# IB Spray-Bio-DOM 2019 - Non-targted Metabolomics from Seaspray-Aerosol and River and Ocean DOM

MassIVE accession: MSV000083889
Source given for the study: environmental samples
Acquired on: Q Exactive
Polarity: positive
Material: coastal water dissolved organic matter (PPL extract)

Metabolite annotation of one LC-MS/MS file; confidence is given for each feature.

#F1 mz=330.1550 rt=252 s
pk 86.097 10, pk 109.065 9 <C7H9O+>, pk 161.096 11 <C11H13O+>, pk 165.091 9 <C10H13O2+>, pk 175.112 9 <C12H15O+>, pk 177.091 11 <C11H13O2+>, pk 189.091 17 <C12H13O2+>, pk 203.107 16 <C13H15O2+>, pk 205.123 13 <C13H17O2+>, pk 207.102 14 <C12H15O3+>, pk 217.086 13 <C13H13O3+>, pk 221.118 17 <C13H17O3+>, pk 231.102 27 <C14H15O3+ loss of CH9NO4>, pk 233.117 9 <C14H17O3+ loss of CH7NO4>, pk 235.097 16 <C13H15O4+ loss of C2H9NO3>, pk 249.113 46 <C14H17O4+ loss of CH7NO3>, pk 253.107 13 <C13H17O5+ loss of C2H7NO2>, pk 259.097 15 <C15H15O4+ loss of H9NO3>, pk 263.092 9 <C14H15O5+ loss of CH9NO2>, pk 267.123 49 <C14H19O5+ loss of CH5NO2>, pk 277.108 46 <C15H17O5+ loss of 2 H2O + NH3>, pk 277.143 16, pk 281.102 9 <C14H17O6+ loss of CH7NO>, pk 295.083 12, pk 295.118 100 <C15H19O6+ loss of H2O + NH3>, pk 295.154 16, pk 312.143 10, pk 313.128 72 <C15H21O7+ loss of NH3>
ID: The ion is C15H24NO7+.

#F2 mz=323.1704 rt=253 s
pk 83.049 6 <C5H7O+>, pk 109.065 5 <C7H9O+>, pk 111.044 26 <C6H7O2+>, pk 129.055 9 <C6H9O3+>, pk 145.101 5 <C11H13+>, pk 155.071 41 <C8H11O3+>, pk 157.102 6 <C12H13+>, pk 171.117 6 <C13H15+>, pk 173.081 52 <C8H13O4+>, pk 187.112 6 <C13H15O+>, pk 189.090 6 <C12H13O2+>, pk 189.127 5 <C13H17O+>, pk 199.096 6, pk 203.106 6 <C13H15O2+>, pk 217.107 100 <C10H17O5+>, pk 231.100 7, pk 241.123 5, pk 245.120 5, pk 259.133 10, pk 261.133 6 <C12H21O6+ loss of C2H6O2>, pk 277.109 7, pk 277.146 5, pk 287.129 9, pk 291.134 15, pk 305.106 8, pk 305.144 15, pk 305.186 5, pk 306.134 8
ID: The ion is C14H27O8+.

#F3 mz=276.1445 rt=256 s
pk 83.086 12 <C6H11+>, pk 107.086 2, pk 109.101 4, pk 111.081 16 <C7H11O+>, pk 127.112 6 <C8H15O+>, pk 153.091 9 <C9H13O2+>, pk 155.070 24 <C8H11O3+>, pk 169.123 20 <C10H17O2+>, pk 171.102 5 <C9H15O3+>, pk 195.102 38 <C11H15O3+ loss of CH7NO3>, pk 213.113 100 <C11H17O4+ loss of CH5NO2>, pk 223.097 2, pk 231.121 2, pk 241.108 9 <C12H17O5+ loss of H2O + NH3>, pk 259.118 11 <C12H19O6+ loss of NH3>
ID: The ion is C12H22NO6+.

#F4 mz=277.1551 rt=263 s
pk 109.065 3 <C7H9O+>, pk 119.086 4 <C9H11+>, pk 133.101 3 <C10H13+>, pk 135.081 4 <C9H11O+>, pk 145.101 4 <C11H13+>, pk 147.117 6 <C11H15+>, pk 157.076 8 <C10H9N2+>, pk 157.101 3 <C12H13+>, pk 159.117 4 <C12H15+>, pk 161.097 5 <C11H13O+>, pk 161.133 5 <C12H17+>, pk 171.117 4 <C13H15+>, pk 173.096 3 <C12H13O+>, pk 176.144 3 <C12H18N+>, pk 185.096 4 <C13H13O+ loss of C2H8N2O2>, pk 187.112 4 <C13H15O+ loss of C2H6N2O2>, pk 189.090 4 <C12H13O2+ loss of C3H8N2O>, pk 189.128 4 <C13H17O+ loss of C2H4N2O2>, pk 190.123 14 <C12H16NO+ loss of C3H5NO2>, pk 204.139 10 <C13H18NO+ loss of C2H3NO2>, pk 217.123 3 <C14H17O2+ loss of CH4N2O>, pk 231.102 4 <C14H15O3+ loss of CH6N2>, pk 232.134 63 <C14H18NO2+ loss of CH3NO>, pk 245.129 11 <C14H17N2O2+ loss of CH4O>, pk 259.106 8, pk 259.143 11, pk 260.129 4 <C15H18NO3+ loss of NH3>, pk 277.155 100 <precursor>
ID: C15H21N2O3+; most likely C15H20N2O3 as [M+H]+. No structure assigned.

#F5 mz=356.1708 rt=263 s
pk 87.044 21 <C4H7O2+>, pk 117.055 22 <C5H9O3+>, pk 173.096 13 <C12H13O+>, pk 187.112 14 <C13H15O+>, pk 203.107 14 <C13H15O2+>, pk 215.107 23 <C14H15O2+>, pk 229.123 22 <C15H17O2+>, pk 231.138 16 <C15H19O2+>, pk 233.118 15 <C14H17O3+>, pk 243.103 16 <C15H15O3+>, pk 247.097 15 <C14H15O4+>, pk 247.134 13, pk 257.118 26 <C16H17O3+ loss of CH9NO4>, pk 261.113 15 <C15H17O4+ loss of C2H9NO3>, pk 275.092 21 <C15H15O5+ loss of C2H11NO2>, pk 275.128 47 <C16H19O4+ loss of CH7NO3>, pk 285.113 15 <C17H17O4+ loss of H9NO3>, pk 293.103 24 <C15H17O6+ loss of C2H9NO>, pk 293.139 37 <C16H21O5+ loss of CH5NO2>, pk 303.123 54 <C17H19O5+ loss of 2 H2O + NH3>, pk 303.159 32, pk 321.097 36, pk 321.134 100 <C17H21O6+ loss of H2O + NH3>, pk 321.171 23, pk 338.126 17, pk 338.161 22 <C17H24NO6+ loss of H2O>, pk 339.107 30, pk 339.145 70 <C17H23O7+ loss of NH3>
ID: The ion is C17H26NO7+.

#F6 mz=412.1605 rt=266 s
pk 243.102 20 <C15H15O3+>, pk 257.119 20, pk 271.098 23, pk 271.132 21, pk 285.113 28 <C17H17O4+>, pk 285.149 23 <C18H21O3+>, pk 287.129 19 <C17H19O4+>, pk 289.108 19 <C16H17O5+>, pk 299.128 19 <C18H19O4+>, pk 303.124 25 <C17H19O5+>, pk 313.107 27 <C18H17O5+ loss of CH9NO4>, pk 313.144 40, pk 331.118 56 <C18H19O6+ loss of CH7NO3>, pk 331.155 45, pk 341.139 25, pk 348.148 20, pk 349.129 52 <C18H21O7+ loss of CH5NO2>, pk 349.166 23, pk 359.112 47 <C19H19O7+ loss of 2 H2O + NH3>, pk 359.150 65, pk 376.140 19 <C19H22NO7+ loss of 2 H2O>, pk 377.124 100 <C19H21O8+ loss of H2O + NH3>, pk 377.161 85, pk 380.133 20 <C18H22NO8+ loss of CH4O>, pk 394.147 42, pk 395.134 79 <C19H23O9+ loss of NH3>, pk 395.174 49, pk 412.159 33 <precursor>
ID: C19H26NO9+; most likely C19H22O9 as [M+NH4]+. No structure assigned.

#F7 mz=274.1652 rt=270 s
pk 83.086 6 <C6H11+>, pk 111.081 6 <C7H11O+>, pk 125.096 2, pk 153.091 20 <C9H13O2+>, pk 169.123 14 <C10H17O2+>, pk 193.122 4 <C12H17O2+ loss of CH7NO3>, pk 211.133 100 <C12H19O3+ loss of CH5NO2>, pk 239.128 4 <C13H19O4+ loss of H2O + NH3>
ID: The ion is C13H24NO5+.

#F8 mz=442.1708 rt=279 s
pk 143.070 38 <C7H11O3+>, pk 273.113 21 <C16H17O4+>, pk 287.128 25 <C17H19O4+>, pk 301.108 26 <C17H17O5+>, pk 301.144 23 <C18H21O4+>, pk 315.123 34 <C18H19O5+>, pk 315.160 24 <C19H23O4+>, pk 319.119 23 <C17H19O6+>, pk 329.102 21 <C18H17O6+>, pk 329.139 27 <C19H21O5+>, pk 333.134 28 <C18H21O6+>, pk 343.118 35 <C19H19O6+ loss of CH9NO4>, pk 343.154 48, pk 347.113 33 <C18H19O7+ loss of C2H9NO3>, pk 347.150 20 <C19H23O6+ loss of CH5NO4>, pk 361.128 71 <C19H21O7+ loss of CH7NO3>, pk 361.166 53, pk 365.120 22, pk 371.150 33, pk 375.105 20, pk 379.136 49, pk 389.122 64 <C20H21O8+ loss of 2 H2O + NH3>, pk 389.160 70, pk 407.133 100 <C20H23O9+ loss of H2O + NH3>, pk 407.172 73, pk 424.250 63, pk 425.136 51, pk 425.187 20
ID: C20H28NO10+; most likely C20H24O10 as [M+NH4]+. No structure assigned.

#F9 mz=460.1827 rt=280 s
pk 89.060 100 <C4H9O2+>, pk 95.049 36 <C6H7O+>, pk 109.065 34 <C7H9O+>, pk 117.055 32 <C5H9O3+>, pk 133.086 60 <C6H13O3+>, pk 273.112 25, pk 301.144 26 <C18H21O4+>, pk 315.123 31 <C18H19O5+>, pk 319.119 27 <C17H19O6+>, pk 329.106 24, pk 329.133 25, pk 333.134 39 <C18H21O6+>, pk 343.119 29 <C19H19O6+>, pk 343.156 23, pk 347.113 36 <C18H19O7+>, pk 351.145 27 <C18H23O7+>, pk 361.127 48, pk 361.169 41, pk 365.124 42 <C18H21O8+ loss of C2H9NO3>, pk 379.138 74 <C19H23O8+ loss of CH7NO3>, pk 389.116 31, pk 389.164 45, pk 393.115 24, pk 397.149 34 <C19H25O9+ loss of CH5NO2>, pk 407.123 52, pk 407.178 61 <C17H29NO10+•>, pk 425.136 70, pk 425.186 35
ID: The ion is C20H30NO11+.

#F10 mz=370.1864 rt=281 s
pk 117.055 14 <C5H9O3+>, pk 201.091 13 <C13H13O2+>, pk 203.107 16 <C13H15O2+>, pk 215.107 17, pk 217.123 13 <C14H17O2+>, pk 229.086 13, pk 229.122 20 <C15H17O2+>, pk 243.138 22 <C16H19O2+>, pk 245.118 15 <C15H17O3+>, pk 247.133 15 <C15H19O3+>, pk 257.118 13 <C16H17O3+>, pk 261.113 19 <C15H17O4+>, pk 271.133 34 <C17H19O3+ loss of CH9NO4>, pk 275.093 14 <C15H15O5+ loss of C3H13NO2>, pk 275.128 19 <C16H19O4+ loss of C2H9NO3>, pk 289.108 30 <C16H17O5+ loss of C2H11NO2>, pk 289.144 49 <C17H21O4+ loss of CH7NO3>, pk 299.128 19 <C18H19O4+ loss of H9NO3>, pk 307.118 39 <C16H19O6+ loss of C2H9NO>, pk 307.155 29 <C17H23O5+ loss of CH5NO2>, pk 317.102 26, pk 317.139 69 <C18H21O5+ loss of 2 H2O + NH3>, pk 335.113 64, pk 335.150 100 <C18H23O6+ loss of H2O + NH3>, pk 338.124 15, pk 352.137 21, pk 353.123 50, pk 353.161 68 <C18H25O7+ loss of NH3>
ID: The ion is C18H28NO7+.

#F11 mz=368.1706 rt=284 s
pk 98.097 100, pk 105.070 7 <C8H9+>, pk 107.086 8 <C8H11+>, pk 121.101 6 <C9H13+>, pk 131.086 10 <C10H11+>, pk 133.101 7 <C10H13+>, pk 149.096 7 <C10H13O+>, pk 177.091 8 <C11H13O2+>, pk 182.154 7 <C11H20NO+>, pk 240.160 36 <C13H22NO3+>, pk 241.123 8 <C16H17O2+>, pk 245.118 7 <C15H17O3+>, pk 259.134 6 <C16H19O3+>, pk 269.117 7 <C17H17O3+ loss of CH9NO4>, pk 273.113 6 <C16H17O4+ loss of C2H9NO3>, pk 287.128 17 <C17H19O4+ loss of CH7NO3>, pk 305.140 16 <C17H21O5+ loss of CH5NO2>, pk 315.123 15 <C18H19O5+ loss of 2 H2O + NH3>, pk 315.160 7, pk 332.153 7, pk 333.134 33 <C18H21O6+ loss of H2O + NH3>, pk 333.171 10, pk 336.145 7 <C17H22NO6+ loss of CH4O>, pk 350.126 9, pk 350.162 14, pk 351.146 34, pk 351.183 6, pk 368.172 20 <precursor>
ID: The ion is C18H26NO7+.

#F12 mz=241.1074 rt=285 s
pk 121.065 2, pk 135.081 16 <C9H11O+>, pk 139.076 2, pk 163.076 3, pk 167.071 2, pk 177.091 4, pk 181.086 100 <C10H13O3+ loss of C2H4O2>, pk 195.102 10 <C11H15O3+ loss of CH2O2>, pk 223.097 4, pk 223.133 2, pk 241.107 4 <precursor>
ID: C12H17O5+; most likely C12H16O5 as [M+H]+. No structure assigned.

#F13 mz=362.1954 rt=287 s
pk 89.060 100 <C4H9O2+>, pk 95.049 7 <C6H7O+>, pk 107.026 91 <C4H8ClO+>, pk 109.065 7 <C7H9O+>, pk 133.086 67 <C6H13O3+>, pk 151.052 69 <C6H12ClO2+>, pk 177.112 21 <C8H17O4+>, pk 195.079 33 <C8H16ClO3+>, pk 235.099 7, pk 249.113 11, pk 253.107 7, pk 263.128 9, pk 267.088 11, pk 267.120 9, pk 277.108 9, pk 281.103 9, pk 281.139 13, pk 291.123 7, pk 295.118 13, pk 299.113 11, pk 309.133 22, pk 313.128 7, pk 327.108 10, pk 327.144 22, pk 344.156 10, pk 344.193 8, pk 345.169 64 <C14H30ClO7+ loss of NH3>, pk 362.196 95 <precursor>
ID: C14H33ClNO7+; most likely C14H29ClO7 as [M+NH4]+. No structure assigned.
Structure candidates for C14H29ClO7 [M+NH4]+, most likely first: OCCOCCOCCOCCOCCOCCOCCCl (0.43); something else (0.57)

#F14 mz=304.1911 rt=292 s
pk 81.070 4, pk 93.070 6 <C7H9+>, pk 95.086 4, pk 105.070 5 <C8H9+>, pk 107.049 100 <C7H7O+>, pk 107.086 5 <C8H11+>, pk 121.065 4 <C8H9O+>, pk 121.101 4, pk 133.065 18 <C9H9O+>, pk 147.081 12 <C10H11O+>, pk 147.117 15 <C11H15+>, pk 159.080 4 <C11H11O+>, pk 163.112 5 <C11H15O+>, pk 173.096 5 <C12H13O+>, pk 175.112 5 <C12H15O+>, pk 181.122 10 <C11H17O2+>, pk 185.097 5 <C13H13O+>, pk 187.112 47 <C13H15O+>, pk 193.123 9 <C12H17O2+>, pk 209.081 4, pk 227.092 5, pk 227.144 5 <C16H19O+ loss of C2H7NO2>, pk 241.107 6, pk 269.103 6, pk 269.139 5, pk 286.146 4, pk 287.166 12, pk 304.191 100 <precursor>
ID: The ion is C18H26NO3+.

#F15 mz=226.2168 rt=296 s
pk 84.081 4 <C5H10N+>, pk 85.029 3, pk 90.092 58 <C4H12NO+>, pk 91.054 11 <C7H7+>, pk 102.092 9 <C5H12NO+>, pk 107.086 4 <C8H11+>, pk 121.102 2, pk 123.081 2, pk 124.076 2, pk 124.121 2, pk 134.096 4, pk 139.112 12 <C9H15O+ loss of C5H13N>, pk 149.097 2, pk 152.070 3, pk 156.139 14 <C9H18NO+ loss of C5H10>, pk 158.154 50 <C9H20NO+ loss of C5H8>, pk 163.112 2, pk 166.085 3, pk 167.107 2, pk 180.103 2, pk 181.101 2, pk 181.122 3, pk 194.081 8, pk 194.118 2, pk 208.096 2, pk 208.133 6, pk 209.118 4, pk 226.217 100 <precursor>
ID: The ion is C14H28NO+.

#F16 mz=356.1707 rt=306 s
pk 89.060 32 <C4H9O2+>, pk 117.055 17 <C5H9O3+>, pk 173.096 12 <C12H13O+>, pk 187.112 12 <C13H15O+>, pk 215.107 20 <C14H15O2+>, pk 229.123 19 <C15H17O2+>, pk 231.138 18 <C15H19O2+>, pk 233.117 20 <C14H17O3+>, pk 243.102 14 <C15H15O3+>, pk 247.133 20 <C15H19O3+>, pk 257.117 21 <C16H17O3+ loss of CH9NO4>, pk 261.112 21 <C15H17O4+ loss of C2H9NO3>, pk 275.128 52 <C16H19O4+ loss of CH7NO3>, pk 275.164 15, pk 279.123 20 <C15H19O5+ loss of C2H7NO2>, pk 285.113 14 <C17H17O4+ loss of H9NO3>, pk 285.149 14, pk 289.107 12 <C16H17O5+ loss of CH9NO2>, pk 293.139 45 <C16H21O5+ loss of CH5NO2>, pk 303.123 47 <C17H19O5+ loss of 2 H2O + NH3>, pk 303.159 34, pk 307.119 16 <C16H19O6+ loss of CH7NO>, pk 321.097 18, pk 321.134 100 <C17H21O6+ loss of H2O + NH3>, pk 321.170 34, pk 338.161 15 <C17H24NO6+ loss of H2O>, pk 339.144 78 <C17H23O7+ loss of NH3>, pk 339.181 12
ID: The ion is C17H26NO7+.

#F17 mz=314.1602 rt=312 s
pk 83.049 7, pk 105.070 8 <C8H9+>, pk 119.086 6 <C9H11+>, pk 123.081 6 <C8H11O+>, pk 131.086 7 <C10H11+>, pk 135.044 7, pk 137.060 7 <C8H9O2+>, pk 147.117 15 <C11H15+>, pk 149.060 7, pk 151.076 11 <C9H11O2+>, pk 159.117 6 <C12H15+>, pk 173.097 8 <C12H13O+>, pk 177.055 6, pk 187.112 14 <C13H15O+>, pk 189.128 10, pk 191.107 12 <C12H15O2+>, pk 205.123 12 <C13H17O2+>, pk 215.107 27 <C14H15O2+ loss of CH9NO4>, pk 217.123 10 <C14H17O2+ loss of CH7NO4>, pk 219.102 16 <C13H15O3+ loss of C2H9NO3>, pk 233.118 30 <C14H17O3+ loss of CH7NO3>, pk 237.076 25, pk 243.102 9 <C15H15O3+ loss of H9NO3>, pk 251.128 27 <C14H19O4+ loss of CH5NO2>, pk 261.113 76 <C15H17O4+ loss of 2 H2O + NH3>, pk 279.123 70 <C15H19O5+ loss of H2O + NH3>, pk 279.158 8, pk 297.134 100 <C15H21O6+ loss of NH3>
ID: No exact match. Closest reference: Ambrosic acid, C=C(C(=O)O)C1CC2(C)C(=O)CCC23OC1CC3C ([M+NH4]+ 282.1700), shifted by +31.9898 (+O2). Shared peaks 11, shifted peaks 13. Ion C15H24NO6+, neutral C15H20O6. The link is tentative.

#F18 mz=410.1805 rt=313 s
pk 183.117 30 <C14H15+>, pk 227.108 14 <C15H15O2+>, pk 229.123 55 <C15H17O2+>, pk 241.123 15 <C16H17O2+>, pk 255.138 14 <C17H19O2+>, pk 257.154 22 <C17H21O2+>, pk 269.118 15 <C17H17O3+>, pk 275.128 34 <C16H19O4+>, pk 283.133 17 <C18H19O3+>, pk 285.149 20 <C18H21O3+>, pk 287.128 15 <C17H19O4+>, pk 301.144 27 <C18H21O4+>, pk 303.160 43 <C18H23O4+>, pk 311.128 22 <C19H19O4+ loss of CH9NO4>, pk 315.124 19 <C18H19O5+ loss of C2H9NO3>, pk 329.139 48 <C19H21O5+ loss of CH7NO3>, pk 333.134 15 <C18H21O6+ loss of C2H7NO2>, pk 339.160 13, pk 347.150 74 <C19H23O6+ loss of CH5NO2>, pk 349.165 16 <C19H25O6+ loss of CH3NO2>, pk 357.133 38 <C20H21O6+ loss of 2 H2O + NH3>, pk 357.171 25, pk 375.143 86 <C20H23O7+ loss of H2O + NH3>, pk 375.182 24, pk 392.168 23, pk 393.154 100 <C20H25O8+ loss of NH3>, pk 393.193 15, pk 410.182 35 <precursor>
ID: C20H28NO8+; most likely C20H24O8 as [M+NH4]+. No structure assigned.

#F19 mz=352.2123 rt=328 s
pk 84.081 5, pk 85.065 17 <C5H9O+>, pk 102.091 17, pk 159.117 5 <C12H15+>, pk 163.112 8 <C11H15O+>, pk 177.128 5 <C12H17O+>, pk 187.112 11 <C13H15O+>, pk 191.107 7 <C12H15O2+>, pk 205.122 13 <C13H17O2+>, pk 215.107 4, pk 223.133 49 <C13H19O3+>, pk 233.117 10 <C14H17O3+>, pk 243.139 4 <C16H19O2+>, pk 251.128 100 <C14H19O4+>, pk 271.133 8 <C17H19O3+ loss of C2H11NO2>, pk 289.144 8 <C17H21O4+ loss of C2H9NO>, pk 299.128 5, pk 316.158 4, pk 317.139 17, pk 317.175 6 <C19H25O4+ loss of H2O + NH3>, pk 320.115 4, pk 320.149 4, pk 334.131 6, pk 334.167 10, pk 334.203 4, pk 335.150 21, pk 335.186 6 <C19H27O5+ loss of NH3>, pk 352.213 17 <precursor>
ID: The ion is C19H30NO5+.

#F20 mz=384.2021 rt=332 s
pk 117.055 69 <C5H9O3+>, pk 141.091 42 <C8H13O2+>, pk 215.108 18, pk 231.138 31 <C15H19O2+>, pk 243.138 23 <C16H19O2+>, pk 257.118 21 <C16H17O3+>, pk 257.154 25 <C17H21O2+>, pk 259.133 40 <C16H19O3+>, pk 271.133 19 <C17H19O3+>, pk 275.128 23 <C16H19O4+>, pk 285.113 18 <C17H17O4+ loss of C2H13NO3>, pk 285.149 39 <C18H21O3+ loss of CH9NO4>, pk 289.108 25 <C16H17O5+ loss of C3H13NO2>, pk 289.144 25 <C17H21O4+ loss of C2H9NO3>, pk 291.157 31, pk 303.123 45 <C17H19O5+ loss of C2H11NO2>, pk 303.160 59 <C18H23O4+ loss of CH7NO3>, pk 313.144 22 <C19H21O4+ loss of H9NO3>, pk 321.133 48 <C17H21O6+ loss of C2H9NO>, pk 321.170 33 <C18H25O5+ loss of CH5NO2>, pk 331.117 31, pk 331.154 73 <C19H23O5+ loss of 2 H2O + NH3>, pk 331.191 18, pk 335.113 19, pk 349.128 79, pk 349.165 100 <C19H25O6+ loss of H2O + NH3>, pk 367.138 61, pk 367.177 55 <C19H27O7+ loss of NH3>
ID: C19H30NO7+; most likely C19H26O7 as [M+NH4]+. No structure assigned.
